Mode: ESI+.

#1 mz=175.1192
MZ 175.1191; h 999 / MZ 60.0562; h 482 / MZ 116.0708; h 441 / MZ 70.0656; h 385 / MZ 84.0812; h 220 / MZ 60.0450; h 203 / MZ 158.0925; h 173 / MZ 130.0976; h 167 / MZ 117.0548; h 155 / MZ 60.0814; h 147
C6H14N4O2, [M+H]+: Arginine or an isomer (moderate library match). N=C(N)NCCCC(N)C(=O)O. Eluted at 1.1 min.
Annotated peaks: 70.0656 C4H8N+ | 116.0708 C5H10NO2+ loss of CH5N3 | 130.0976 C5H12N3O+ loss of CH3NO | 158.0925 C6H12N3O2+ loss of NH3 | 175.1191 C6H15N4O2+ precursor

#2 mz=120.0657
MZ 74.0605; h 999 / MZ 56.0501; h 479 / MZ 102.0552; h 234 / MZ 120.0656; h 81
C4H10NO3+; most likely C4H9NO3 as [M+H]+. No structure assigned. Eluted at 1.1 min.
Candidates for C4H9NO3 [M+H]+, with the chance of each: threonine, CC(O)C(N)C(=O)O, p=0.16 | not listed, p=0.84
Annotated peaks: 56.0501 C3H6N+ loss of CH2O2 + H2O | 74.0605 C3H8NO+ loss of CH2O2 | 102.0552 C4H8NO2+ loss of H2O | 120.0656 C4H10NO3+ precursor

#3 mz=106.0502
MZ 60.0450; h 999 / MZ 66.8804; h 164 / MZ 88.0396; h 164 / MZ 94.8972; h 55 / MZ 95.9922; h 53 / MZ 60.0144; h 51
C3H8NO3+; most likely C3H7NO3 as [M+H]+. No structure assigned. Eluted at 1.1 min.
Candidates for C3H7NO3 [M+H]+, with the chance of each: SERINE, NC(CO)C(=O)O, p=0.49 | 1-amino-1,3-dihydroxypropan-2-one, NC(O)C(=O)CO, p=0.03 | Isoserine, NCC(O)C(=O)O, p=0.03 | not listed, p=0.45
Annotated peaks: 60.0450 C2H6NO+ loss of CH2O2 | 88.0396 C3H6NO2+ loss of H2O

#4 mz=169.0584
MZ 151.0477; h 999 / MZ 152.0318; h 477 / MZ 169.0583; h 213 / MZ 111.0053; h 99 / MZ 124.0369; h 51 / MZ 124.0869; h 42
[M+Na]+ of C5H10N2O3: Glutamine, NC(=O)CCC(N)C(=O)O. Class: Carboxylic acids and derivatives. Eluted at 1.1 min.
Candidates for C5H10N2O3 [M+Na]+, with the chance of each: Glutamine, NC(=O)CCC(N)C(=O)O, p=0.92 | not listed, p=0.08
Annotated peaks: 111.0053 C3H4NaO3+ loss of C2H6N2 | 124.0369 C4H7NNaO2+ loss of CH3NO | 151.0477 C5H8N2NaO2+ loss of H2O | 152.0318 C5H7NNaO3+ loss of NH3 | 169.0583 C5H10N2NaO3+ precursor

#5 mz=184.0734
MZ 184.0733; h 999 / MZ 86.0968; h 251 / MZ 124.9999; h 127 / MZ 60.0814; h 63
[M]+ of C5H15NO4P: Phosphocholine, C[N+](C)(C)CCOP(=O)([O-])O. Eluted at 1.2 min.
Candidates for C5H14NO4P [M]+, with the chance of each: Phosphocholine, C[N+](C)(C)CCOP(=O)([O-])O, p=0.96 | not listed, p=0.04
Annotated peaks: 60.0814 C3H10N+ protonated trimethylamine | 86.0968 C5H12N+ loss of H3PO4 | 124.9999 C2H6O4P+ loss of C3H9N | 184.0733 C5H15NO4P+ precursor

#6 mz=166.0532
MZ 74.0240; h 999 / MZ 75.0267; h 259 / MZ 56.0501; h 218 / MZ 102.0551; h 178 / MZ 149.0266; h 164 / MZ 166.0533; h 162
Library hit: Methionine sulfoxide; C5H11NO3S; [M+H]+; CS(=O)CCC(N)C(=O)O. Regioisomers cannot be ruled out by MS2. Eluted at 1.2 min.
Annotated peaks: 56.0501 C3H6N+ | 74.0240 C2H4NO2+ loss of C3H8OS | 102.0551 C4H8NO2+ (*CCC(N)C(=O)O) | 149.0266 C5H9O3S+ loss of NH3 | 166.0533 C5H12NO3S+ precursor

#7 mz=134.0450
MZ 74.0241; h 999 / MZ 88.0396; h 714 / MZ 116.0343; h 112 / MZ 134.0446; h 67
[M+H]+ of C4H7NO4: Aspartic acid, NC(CC(=O)O)C(=O)O. Eluted at 1.2 min.
Candidates for C4H7NO4 [M+H]+, with the chance of each: Aspartic acid, NC(CC(=O)O)C(=O)O, p=0.97 | not listed, p=0.03
Annotated peaks: 74.0241 C2H4NO2+ loss of C2H4O2 | 88.0396 C3H6NO2+ loss of CH2O2 | 116.0343 C4H6NO3+ loss of H2O | 134.0446 C4H8NO4+ precursor

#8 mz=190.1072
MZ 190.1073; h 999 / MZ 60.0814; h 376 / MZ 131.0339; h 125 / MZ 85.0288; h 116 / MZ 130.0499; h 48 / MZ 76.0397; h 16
Composition C8H16NO4+; not identified further. Eluted at 1.3 min.
Annotated peaks: 60.0814 C3H10N+ | 76.0397 C2H6NO2+ | 85.0288 C4H5O2+ | 130.0499 C5H8NO3+ loss of C3H8O | 131.0339 C5H7O4+ loss of C3H9N | 190.1073 C8H16NO4+ precursor

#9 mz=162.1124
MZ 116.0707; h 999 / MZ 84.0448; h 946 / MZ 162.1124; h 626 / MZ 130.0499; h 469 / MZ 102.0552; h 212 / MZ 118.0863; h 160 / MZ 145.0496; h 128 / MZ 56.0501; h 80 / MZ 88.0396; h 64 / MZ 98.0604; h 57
Composition C7H16NO3+; not identified further. Eluted at 1.3 min.
Annotated peaks: 56.0501 C3H6N+ | 84.0448 C4H6NO+ loss of C3H10O2 | 88.0396 C3H6NO2+ loss of C4H10O | 98.0604 C5H8NO+ loss of C2H8O2 | 102.0552 C4H8NO2+ loss of C3H8O | 116.0707 C5H10NO2+ loss of C2H6O | 118.0863 C5H12NO2+ loss of C2H4O | 162.1124 C7H16NO3+ precursor

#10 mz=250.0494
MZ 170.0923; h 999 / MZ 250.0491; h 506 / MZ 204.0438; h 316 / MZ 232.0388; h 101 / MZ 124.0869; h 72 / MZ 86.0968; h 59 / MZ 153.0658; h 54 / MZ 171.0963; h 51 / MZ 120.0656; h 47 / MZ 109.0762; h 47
C7H12N3O5S+; most likely C7H11N3O5S as [M+H]+. No structure assigned. Eluted at 1.3 min.
Candidates for C7H11N3O5S [M+H]+, with the chance of each: Cn1cnc(CC(NS(=O)(=O)O)C(=O)O)c1 (in silico), p=0.16 | Cn1cncc1CC(NS(=O)(=O)O)C(=O)O (in silico), p=0.05 | not listed, p=0.79
Annotated peaks: 86.0968 C5H12N+ | 109.0762 C6H9N2+ | 120.0656 C4H10NO3+ | 124.0869 C6H10N3+ | 153.0658 C7H9N2O2+ loss of H3NO3S | 170.0923 C7H12N3O2+ loss of SO3 | 204.0438 C6H10N3O3S+ loss of CH2O2 | 232.0388 C7H10N3O4S+ loss of H2O | 250.0491 C7H12N3O5S+ precursor

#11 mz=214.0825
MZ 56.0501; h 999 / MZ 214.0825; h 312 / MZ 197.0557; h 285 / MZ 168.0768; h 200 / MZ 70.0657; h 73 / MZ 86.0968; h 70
C8H12N3O4+; most likely C8H11N3O4 as [M+H]+. No structure assigned. Eluted at 1.3 min.
Annotated peaks: 56.0501 C3H6N+ | 70.0657 C4H8N+ | 86.0968 C5H12N+ | 168.0768 C7H10N3O2+ loss of CH2O2 | 197.0557 C8H9N2O4+ loss of NH3 | 214.0825 C8H12N3O4+ precursor

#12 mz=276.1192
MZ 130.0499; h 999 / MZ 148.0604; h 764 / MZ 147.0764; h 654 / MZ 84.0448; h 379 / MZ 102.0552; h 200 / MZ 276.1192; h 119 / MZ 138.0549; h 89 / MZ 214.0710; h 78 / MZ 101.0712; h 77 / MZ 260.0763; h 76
Composition C10H18N3O6+; not identified further. Eluted at 1.3 min.
Annotated peaks: 84.0448 C4H6NO+ | 101.0712 C4H9N2O+ | 102.0552 C4H8NO2+ | 130.0499 C5H8NO3+ | 138.0549 C7H8NO2+ | 147.0764 C5H11N2O3+ | 148.0604 C5H10NO4+ | 214.0710 C9H12NO5+ loss of CH6N2O | 276.1192 C10H18N3O6+ precursor

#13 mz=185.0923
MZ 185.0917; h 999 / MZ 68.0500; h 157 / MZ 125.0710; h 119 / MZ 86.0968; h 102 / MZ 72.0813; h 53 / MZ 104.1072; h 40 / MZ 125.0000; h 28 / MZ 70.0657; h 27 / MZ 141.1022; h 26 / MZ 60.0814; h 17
Composition C8H13N2O3+; not identified further. Eluted at 1.3 min.
Candidates for C8H12N2O3 [M+H]+, with the chance of each: COC(C(=O)[O-])c1cn(C)c[n+]1C, p=0.27 | not listed, p=0.73
Annotated peaks: 60.0814 C3H10N+ | 68.0500 C4H6N+ | 70.0657 C4H8N+ | 72.0813 C4H10N+ | 86.0968 C5H12N+ loss of C3HNO3 | 125.0710 C6H9N2O+ loss of C2H4O2 | 141.1022 C7H13N2O+ loss of CO2 | 185.0917 C8H13N2O3+ precursor

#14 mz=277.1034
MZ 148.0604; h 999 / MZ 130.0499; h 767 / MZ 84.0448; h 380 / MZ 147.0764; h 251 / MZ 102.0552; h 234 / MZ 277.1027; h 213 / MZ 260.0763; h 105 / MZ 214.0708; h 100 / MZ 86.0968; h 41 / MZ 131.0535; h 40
C10H16N2O7, seen as [M+H]+. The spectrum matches .gamma.-Glutamyl-L-glutamic Acid, OC(=O)CCC(NC(=O)CCC(N)C(=O)O)C(=O)O (MSI level 2). Isomers are not excluded. Eluted at 1.3 min.
Annotated peaks: 84.0448 C4H6NO+ | 102.0552 C4H8NO2+ (*CCC(N)C(=O)O) | 130.0499 C5H8NO3+ (*C(=O)CCC(N)C(=O)O) | 147.0764 C5H11N2O3+ (*NC(=O)CCC(N)C(=O)O) | 148.0604 C5H10NO4+ (*NC(CCC(=O)O)C(=O)O) | 214.0708 C9H12NO5+ loss of CH5NO2 | 260.0763 C10H14NO7+ loss of NH3 | 277.1027 C10H17N2O7+ precursor

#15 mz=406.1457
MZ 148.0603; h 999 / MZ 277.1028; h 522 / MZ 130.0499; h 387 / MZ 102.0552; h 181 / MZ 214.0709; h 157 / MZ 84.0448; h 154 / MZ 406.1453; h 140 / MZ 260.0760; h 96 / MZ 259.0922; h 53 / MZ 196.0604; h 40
Composition C15H24N3O10+; not identified further. Eluted at 1.3 min.
Annotated peaks: 84.0448 C4H6NO+ | 102.0552 C4H8NO2+ | 130.0499 C5H8NO3+ | 148.0603 C5H10NO4+ | 196.0604 C9H10NO4+ | 214.0709 C9H12NO5+ | 259.0922 C10H15N2O6+ | 260.0760 C10H14NO7+ | 277.1028 C10H17N2O7+ | 406.1453 C15H24N3O10+ precursor

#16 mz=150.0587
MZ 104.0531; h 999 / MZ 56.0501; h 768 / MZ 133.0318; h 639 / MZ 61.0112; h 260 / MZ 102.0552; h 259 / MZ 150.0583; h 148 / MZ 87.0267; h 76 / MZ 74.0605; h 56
Level 2: Methionine | C5H11NO2S | [M+H]+ | CSCCC(N)C(=O)O. Eluted at 1.3 min.
Annotated peaks: 56.0501 C3H6N+ loss of C2H6O2S | 61.0112 C2H5S+ loss of C3H7NO2 | 74.0605 C3H8NO+ loss of C2H4OS | 87.0267 C4H7S+ loss of CH5NO2 | 102.0552 C4H8NO2+ loss of CH4S | 104.0531 C4H10NS+ loss of CH2O2 | 133.0318 C5H9O2S+ loss of NH3 | 150.0583 C5H12NO2S+ precursor

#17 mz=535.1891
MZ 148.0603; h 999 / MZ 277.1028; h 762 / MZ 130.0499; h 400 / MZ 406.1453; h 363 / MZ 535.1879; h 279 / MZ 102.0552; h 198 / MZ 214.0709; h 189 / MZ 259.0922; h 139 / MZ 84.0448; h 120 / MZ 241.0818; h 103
C20H31N4O13+; most likely C20H30N4O13 as [M+H]+. No structure assigned. Eluted at 1.3 min.
Candidates for C20H30N4O13 [M+H]+, with the chance of each: NC(CCC(=O)NC(CCC(=O)NC(CCC(=O)NC(CCC(=O)O)C(=O)O)C(=O)O)C(=O)O)C(=O)O (in silico), p=0.15 | NC(CCC(=O)NC(CCC(=O)NC(CCC(=O)O)C(=O)NC(CCC(=O)O)C(=O)O)C(=O)O)C(=O)O, p=0.14 | NC(CCC(=O)NC(CCC(=O)O)C(=O)NC(CCC(=O)NC(CCC(=O)O)C(=O)O)C(=O)O)C(=O)O, p=0.10 | not listed, p=0.61
Annotated peaks: 84.0448 C4H6NO+ | 102.0552 C4H8NO2+ | 130.0499 C5H8NO3+ | 148.0603 C5H10NO4+ | 214.0709 C9H12NO5+ | 241.0818 C10H13N2O5+ | 259.0922 C10H15N2O6+ | 277.1028 C10H17N2O7+ | 406.1453 C15H24N3O10+ | 535.1879 C20H31N4O13+ precursor

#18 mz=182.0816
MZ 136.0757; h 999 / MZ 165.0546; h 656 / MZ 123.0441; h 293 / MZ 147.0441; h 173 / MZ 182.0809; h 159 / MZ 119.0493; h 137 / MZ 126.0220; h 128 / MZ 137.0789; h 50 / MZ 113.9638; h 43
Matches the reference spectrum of Tyrosine. Formula C9H11NO3, ion [M+H]+, structure NC(Cc1ccc(O)cc1)C(=O)O. Eluted at 1.3 min.
Annotated peaks: 119.0493 C8H7O+ loss of CH5NO2 | 123.0441 C7H7O2+ loss of C2H5NO | 136.0757 C8H10NO+ loss of CH2O2 | 147.0441 C9H7O2+ loss of H2O + NH3 | 165.0546 C9H9O3+ loss of NH3 | 182.0809 C9H12NO3+ precursor

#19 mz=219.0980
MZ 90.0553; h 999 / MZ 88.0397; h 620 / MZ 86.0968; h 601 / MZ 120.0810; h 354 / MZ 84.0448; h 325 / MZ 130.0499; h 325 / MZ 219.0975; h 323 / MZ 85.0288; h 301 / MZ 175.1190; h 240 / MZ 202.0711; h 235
C8H15N2O5+; most likely C8H14N2O5 as [M+H]+. No structure assigned. Eluted at 1.3 min.
Candidates for C8H14N2O5 [M+H]+, with the chance of each: CC(NC(=O)CCC(N)C(=O)O)C(=O)O, p=0.18 | not listed, p=0.82
Annotated peaks: 84.0448 C4H6NO+ | 85.0288 C4H5O2+ | 86.0968 C5H12N+ | 88.0397 C3H6NO2+ | 90.0553 C3H8NO2+ | 130.0499 C5H8NO3+ loss of C3H7NO2 | 202.0711 C8H12NO5+ loss of NH3 | 219.0975 C8H15N2O5+ precursor

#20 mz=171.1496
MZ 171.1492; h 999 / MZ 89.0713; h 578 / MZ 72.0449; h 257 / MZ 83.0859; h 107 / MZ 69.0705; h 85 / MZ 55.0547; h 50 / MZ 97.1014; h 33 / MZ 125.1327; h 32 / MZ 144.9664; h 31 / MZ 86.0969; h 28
C9H19N2O+; most likely C9H18N2O as [M+H]+. No structure assigned. Eluted at 1.3 min.
Candidates for C9H18N2O [M+H]+, with the chance of each: 3-Cyclohexyl-1,1-dimethylurea, CN(C)C(=O)NC1CCCCC1, p=0.49 | not listed, p=0.51
Annotated peaks: 55.0547 C4H7+ | 69.0705 C5H9+ | 72.0449 C3H6NO+ loss of C6H13N | 83.0859 C6H11+ loss of C3H8N2O | 86.0969 C5H12N+ loss of C4H7NO | 89.0713 C3H9N2O+ loss of C6H10 | 97.1014 C7H13+ loss of C2H6N2O | 171.1492 C9H19N2O+ precursor

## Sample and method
Source: Pavona decussata
Acquired on: ThermoTM Q-ExactiveTM mass spectrometer
Preparation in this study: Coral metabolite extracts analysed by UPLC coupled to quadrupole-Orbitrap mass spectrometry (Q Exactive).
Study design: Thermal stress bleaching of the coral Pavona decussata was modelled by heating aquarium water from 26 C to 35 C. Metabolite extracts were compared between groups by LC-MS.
This injection: material: coral
Dataset: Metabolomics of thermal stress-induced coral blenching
